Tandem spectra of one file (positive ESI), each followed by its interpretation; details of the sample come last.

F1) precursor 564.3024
strong (>30%): 201.112 [C10H17O4+]
medium (5-30%): 111.044 [C6H7O2+] 115.076 [C6H11O2+] 129.055 [C6H9O3+] 143.071 [C7H11O3+] 169.086 [C9H13O3+] 387.202 [C19H31O8+ (C7H15NO4 lost)]
weak (<5%): 83.049 161.081 227.128
Annotation?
Likely formula C26H42O12 ([M+NH4]+, ion C26H46NO12+). Class: Carboxylic acids and derivatives. Eluted at 10.0 min.

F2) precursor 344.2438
strong (>30%): 137.060 [C8H9O2+] 277.180 [C17H25O3+ (CH9NO2 lost)]
medium (5-30%): 111.044 [C6H7O2+] 203.180 [C15H23+ (C3H11NO5 lost)] 231.175 [C16H23O+ (C2H11NO4 lost)] 249.185 [C16H25O2+ (C2H9NO3 lost)] 295.190 [C17H27O4+ (CH7NO lost)] 309.206 [C18H29O4+ (H2O + NH3 lost)]
weak (<5%): 81.070 147.117
What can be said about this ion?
Likely formula C18H30O5 ([M+NH4]+, ion C18H34NO5+). Eluted at 10.0 min.
Ranked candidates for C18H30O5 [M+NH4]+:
- 21% 11-(2-methoxy-3,4-dimethyl-5-oxofuran-2-yl)undecanoic acid, COC1(CCCCCCCCCCC(=O)O)OC(=O)C(C)=C1C
- 5% COC(=O)CCCCCCCCCCC1(O)OC(=O)C(C)=C1C
- 4% methyl 13-oxo-13-(2-oxooxolan-3-yl)tridecanoate, COC(=O)CCCCCCCCCCCC(=O)C1CCOC1=O
- 70% other

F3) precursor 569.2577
strong (>30%): 369.153 [C16H26NaO8+] 569.256 [precursor]
medium (5-30%): 101.060 [C5H9O2+] 111.044 [C6H7O2+] 183.063 [C7H12NaO4+] 201.112 [C10H17O4+] 223.094 [C10H16NaO4+] 409.185 [C19H30NaO8+ (C7H12O4 lost)]
weak (<5%): 95.086 [C7H11+] 169.047 [C6H10NaO4+]
Which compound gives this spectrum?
Likely formula C26H42O12 ([M+Na]+, ion C26H42NaO12+). Class: Carboxylic acids and derivatives. Eluted at 10.0 min.

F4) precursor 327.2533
strong (>30%): 85.101 [C6H13+] 95.086 [C7H11+] 113.096 [C7H13O+] 121.101 [C9H13+] 139.112 [C9H15O+ (C10H20O3 lost)] 277.216 [C18H29O2+ (CH6O2 lost)] 309.242 [C19H33O3+ (H2O lost)]
medium (5-30%): 93.070 [C7H9+] 165.128 [C11H17O+ (C8H18O3 lost)] 183.138 [C11H19O2+ (C8H16O2 lost)]
Identity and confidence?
Likely formula C19H34O4 ([M+H]+, ion C19H35O4+). Class: Fatty Acyls. Eluted at 10.1 min.

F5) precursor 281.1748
strong (>30%): 205.123 [C13H17O2+ (C3H8O2 lost)] 249.149 [C15H21O3+ (CH4O lost)] 267.159 [C15H23O4+ (CH2 lost)]
medium (5-30%): 85.065 [C5H9O+ (C11H16O3 lost)] 95.086 [C7H11+ (C9H14O4 lost)] 137.060 [C8H9O2+ (C8H16O2 lost)] 137.096 [C9H13O+ (C7H12O3 lost)] 179.107 [C11H15O2+ (C5H10O2 lost)] 193.159 [C13H21O+ (C3H4O3 lost)] 221.154 [C14H21O2+ (C2H4O2 lost)]
What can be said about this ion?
Likely formula C16H24O4 ([M+H]+, ion C16H25O4+). Eluted at 10.1 min.

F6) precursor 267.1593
strong (>30%): 193.123 [C12H17O2+ (C3H6O2 lost)] 207.138 [C13H19O2+ (C2H4O2 lost)] 235.133 [C14H19O3+ (CH4O lost)]
medium (5-30%): 107.086 [C8H11+ (C7H12O4 lost)] 109.065 [C7H9O+ (C8H14O3 lost)] 137.060 [C8H9O2+ (C7H14O2 lost)] 151.076 [C9H11O2+ (C6H12O2 lost)] 210.128 235.168 267.159 [precursor]
What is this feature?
Composition C15H23O4+; not identified further. Co-elutes with F5, which gives this ion as a fragment: possibly formed in the source. Eluted at 10.1 min.

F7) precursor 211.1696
strong (>30%): 95.086 [C7H11+ (C6H12O2 lost)] 109.101 [C8H13+ (C5H10O2 lost)] 123.117 [C9H15+ (C4H8O2 lost)] 127.076 [C7H11O2+ (C6H12 lost)] 165.164 [C12H21+ (CH2O2 lost)] 211.169 [precursor]
medium (5-30%): 81.070 [C6H9+ (C7H14O2 lost)] 83.086 [C6H11+ (C7H12O2 lost)] 109.065 [C7H9O+ (C6H14O lost)] 123.081 [C8H11O+ (C5H12O lost)]
Annotation?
Composition C13H23O2+; not identified further. Eluted at 10.2 min.

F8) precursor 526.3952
strong (>30%): 89.060 [C4H9O2+] 117.055 [C5H9O3+] 133.086 [C6H13O3+]
medium (5-30%): 83.086 [C6H11+] 97.101 [C7H13+] 177.113 [C8H17O4+] 211.170 [C13H23O2+] 239.201 [C15H27O2+] 283.176 [C12H27O7+] 311.170 [C13H27O8+]
Which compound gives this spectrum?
Likely formula C26H52O9 ([M+NH4]+, ion C26H56NO9+). Eluted at 10.2 min.

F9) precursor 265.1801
strong (>30%): 233.154 [C15H21O2+ (CH4O lost)] 265.181 [precursor]
medium (5-30%): 95.086 [C7H11+ (C9H14O3 lost)] 121.101 [C9H13+ (C7H12O3 lost)] 131.086 [C10H11+ (C6H14O3 lost)] 145.102 [C11H13+ (C5H12O3 lost)] 149.024 177.091 [C11H13O2+ (C5H12O lost)] 187.148 [C14H19+ (C2H6O3 lost)] 205.159 [C14H21O+ (C2H4O2 lost)]
Which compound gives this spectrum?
Likely formula C16H24O3 ([M+H]+, ion C16H25O3+). Eluted at 10.2 min.

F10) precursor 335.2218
strong (>30%): 137.060 [C8H9O2+ (C12H22O2 lost)] 303.196 [C19H27O3+ (CH4O lost)]
medium (5-30%): 81.070 [C6H9+] 95.086 [C7H11+] 97.065 [C6H9O+] 135.080 [C9H11O+] 161.133 [C12H17+ (C8H14O4 lost)] 173.133 [C13H17+ (C7H14O4 lost)] 267.174 [C19H23O+ (CH8O3 lost)] 285.185 [C19H25O2+ (CH6O2 lost)]
Identity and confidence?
Likely formula C20H30O4 ([M+H]+, ion C20H31O4+). Eluted at 10.2 min.

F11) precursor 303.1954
strong (>30%): 137.060 [C8H9O2+ (C11H18O lost)] 303.197 [precursor]
medium (5-30%): 81.070 [C6H9+] 95.086 [C7H11+] 97.065 [C6H9O+] 107.086 [C8H11+ (C11H16O3 lost)] 135.081 [C9H11O+ (C10H16O2 lost)] 161.133 [C12H17+ (C7H10O3 lost)] 173.133 [C13H17+ (C6H10O3 lost)] 285.185 [C19H25O2+ (H2O lost)]
Annotation?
Composition C19H27O3+; not identified further. Class: Steroids and steroid derivatives. May be an in-source fragment of F10. Eluted at 10.2 min.

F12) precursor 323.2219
strong (>30%): 137.060 [C8H9O2+ (C11H22O2 lost)] 291.195 [C18H27O3+ (CH4O lost)]
medium (5-30%): 81.070 [C6H9+] 111.044 [C6H7O2+] 147.117 [C11H15+ (C8H16O4 lost)] 161.096 [C11H13O+ (C8H18O3 lost)] 217.195 [C16H25+ (C3H6O4 lost)] 245.190 [C17H25O+ (C2H6O3 lost)] 263.201 [C17H27O2+ (C2H4O2 lost)] 309.206 [C18H29O4+ (CH2 lost)]
What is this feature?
Likely formula C19H30O4 ([M+H]+, ion C19H31O4+). Eluted at 10.3 min.

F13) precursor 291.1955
strong (>30%): 137.060 [C8H9O2+ (C10H18O lost)]
medium (5-30%): 81.070 [C6H9+] 95.086 [C7H11+ (C11H16O3 lost)] 109.065 [C7H9O+ (C11H18O2 lost)] 111.044 [C6H7O2+ (C12H20O lost)] 125.060 [C7H9O2+ (C11H18O lost)] 147.117 [C11H15+ (C7H12O3 lost)] 161.096 [C11H13O+ (C7H14O2 lost)] 203.089 245.190 [C17H25O+ (CH2O2 lost)]
Which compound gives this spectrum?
Composition C18H27O3+; not identified further. Eluted at 10.3 min.

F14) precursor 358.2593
strong (>30%): 137.060 [C8H9O2+] 291.195 [C18H27O3+ (CH9NO2 lost)] 309.206 [C18H29O4+ (CH7NO lost)]
medium (5-30%): 81.070 [C6H9+] 111.044 [C6H7O2+] 217.195 [C16H25+ (C3H11NO5 lost)] 245.190 [C17H25O+ (C2H11NO4 lost)] 263.201 [C17H27O2+ (C2H9NO3 lost)] 340.300 358.257 [precursor]
Which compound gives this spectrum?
Likely formula C19H32O5 ([M+NH4]+, ion C19H36NO5+). Eluted at 10.3 min.

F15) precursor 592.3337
strong (>30%): 215.128 [C11H19O4+]
medium (5-30%): 111.044 [C6H7O2+] 115.076 [C6H11O2+] 129.055 [C6H9O3+] 143.071 [C7H11O3+] 415.233 [C21H35O8+ (C7H15NO4 lost)]
weak (<5%): 83.049 161.081 [C7H13O4+] 183.102 201.112 [C10H17O4+]
What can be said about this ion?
Likely formula C28H46O12 ([M+NH4]+, ion C28H50NO12+). Eluted at 10.3 min.

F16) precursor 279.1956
strong (>30%): 247.169 [C16H23O2+ (CH4O lost)]
medium (5-30%): 145.101 [C11H13+ (C6H14O3 lost)] 159.117 [C12H15+ (C5H12O3 lost)] 191.107 [C12H15O2+ (C5H12O lost)] 201.164 [C15H21+ (C2H6O3 lost)] 205.122 [C13H17O2+ (C4H10O lost)] 219.174 [C15H23O+ (C2H4O2 lost)]
weak (<5%): 119.086 131.086 [C10H11+ (C7H16O3 lost)] 279.197 [precursor]
Which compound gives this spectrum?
Composition C17H27O3+; not identified further. Eluted at 10.3 min.

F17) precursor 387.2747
strong (>30%): 95.086 [C7H11+] 121.101 [C9H13+] 139.112 [C9H15O+] 185.118 [C10H17O3+] 277.216 [C18H29O2+ (C3H10O4 lost)] 295.227 [C18H31O3+ (C3H8O3 lost)] 309.242 [C19H33O3+ (C2H6O3 lost)]
medium (5-30%): 81.070 [C6H9+] 113.096 [C7H13O+] 141.128 [C9H17O+]
Best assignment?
Composition C21H39O6+; not identified further. Eluted at 10.4 min.

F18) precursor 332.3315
strong (>30%): 91.054 [C7H7+] 332.331 [precursor]
medium (5-30%): 240.269 [C16H34N+ (C7H8 lost)]
weak (<5%): 86.060 119.086 181.159
Annotation?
[M]+ of C23H42N: Benzyl-dimethyl-tetradecylammonium, CCCCCCCCCCCCCC[N+](C)(C)Cc1ccccc1, or an isomer much like it. Class: Benzene and substituted derivatives. Eluted at 10.4 min.
Ranked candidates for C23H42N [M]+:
- 99% Benzyl-dimethyl-tetradecylammonium, CCCCCCCCCCCCCC[N+](C)(C)Cc1ccccc1
- 1% other

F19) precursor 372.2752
strong (>30%): 137.060 [C8H9O2+] 305.211 [C19H29O3+ (CH9NO2 lost)]
medium (5-30%): 111.044 [C6H7O2+] 259.206 [C18H27O+ (C2H11NO4 lost)] 277.216 [C18H29O2+ (C2H9NO3 lost)] 323.222 [C19H31O4+ (CH7NO lost)]
weak (<5%): 81.070 [C6H9+] 95.086 [C7H11+] 175.112 231.211 [C17H27+ (C3H11NO5 lost)]
What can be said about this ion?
Likely formula C20H34O5 ([M+NH4]+, ion C20H38NO5+). Eluted at 10.5 min.
Ranked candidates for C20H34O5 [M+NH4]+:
- 8% COC(=O)CCCCCCCCCCCCC1(O)OC(=O)C(C)=C1C
- 7% COC1(CCCCCCCCCCCCC(=O)O)OC(=O)C(C)=C1C (in silico)
- 85% other

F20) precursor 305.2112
strong (>30%): 137.060 [C8H9O2+ (C11H20O lost)]
medium (5-30%): 81.070 [C6H9+] 95.086 [C7H11+] 109.065 [C7H9O+ (C12H20O2 lost)] 109.101 [C8H13+ (C11H16O3 lost)] 111.044 [C6H7O2+ (C13H22O lost)] 147.117 [C11H15+ (C8H14O3 lost)] 161.096 [C11H13O+ (C8H16O2 lost)] 259.206 [C18H27O+ (CH2O2 lost)] 273.185 [C18H25O2+ (CH4O lost)]
Best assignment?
Composition C19H29O3+; not identified further. Eluted at 10.5 min.

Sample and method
Source given for the study: environmental samples
MS platform: Q Exactive
Sample: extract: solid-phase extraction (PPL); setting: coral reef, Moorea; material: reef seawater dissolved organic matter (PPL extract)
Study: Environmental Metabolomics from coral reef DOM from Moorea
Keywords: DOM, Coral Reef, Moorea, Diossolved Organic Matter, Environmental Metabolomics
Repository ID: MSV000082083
